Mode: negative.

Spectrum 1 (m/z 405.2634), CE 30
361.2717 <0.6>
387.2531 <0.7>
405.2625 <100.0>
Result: C24H37O5-; most likely C24H38O5 as [M-H]-. No structure assigned. Eluted at 288 s.
Peak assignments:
  387.2531 C24H35O4-
  405.2625 C24H37O5- (precursor)

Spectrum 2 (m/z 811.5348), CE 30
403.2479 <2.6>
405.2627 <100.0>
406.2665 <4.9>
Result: The ion is C48H75O10-. Likely class: Steroids and steroid derivatives. Eluted at 288 s.
Peak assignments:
  405.2627 C24H37O5-

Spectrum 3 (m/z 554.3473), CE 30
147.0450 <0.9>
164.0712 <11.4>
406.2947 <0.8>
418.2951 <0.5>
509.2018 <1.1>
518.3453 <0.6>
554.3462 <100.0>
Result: The ion is C33H48NO6-. Likely class: Steroids and steroid derivatives. Eluted at 288 s.
Peak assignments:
  147.0450 C9H7O2-
  164.0712 C9H10NO2-
  406.2947 C24H40NO4-
  418.2951 C25H40NO4-
  554.3462 C33H48NO6- (precursor)

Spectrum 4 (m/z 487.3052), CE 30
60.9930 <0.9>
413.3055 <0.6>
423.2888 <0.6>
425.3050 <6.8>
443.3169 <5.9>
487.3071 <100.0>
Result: The ion is C29H43O6-. Eluted at 288 s.
Peak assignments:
  60.9930 CHO3-
  413.3055 C27H41O3-
  423.2888 C28H39O3-
  425.3050 C28H41O3-
  443.3169 C28H43O4-
  487.3071 C29H43O6- (precursor)

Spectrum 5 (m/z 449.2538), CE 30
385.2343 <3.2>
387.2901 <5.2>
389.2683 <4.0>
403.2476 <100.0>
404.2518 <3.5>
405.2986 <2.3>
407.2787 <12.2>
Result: The ion is C25H37O7-. Likely class: Steroids and steroid derivatives. Eluted at 289 s.
Peak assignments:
  403.2476 C24H35O5-

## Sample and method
Organism: Mus musculus
Instrument: Thermo Orbitrap Exploris 120
Preparation in this study: Ileal contents extracted with 80% methanol-water by vortex and ultrasonication at low temperature; ACQUITY UPLC HSS T3 column; Thermo Orbitrap Exploris 120, DDA, positive and negative HESI modes; QC injected periodically.
Sample metadata: material: ileal contents; extract: 80% methanol-water; time: 8 weeks; strain: C57BL/6J; treatment: sodium fluoride (gavage); dose: 12 mg/kg
Study: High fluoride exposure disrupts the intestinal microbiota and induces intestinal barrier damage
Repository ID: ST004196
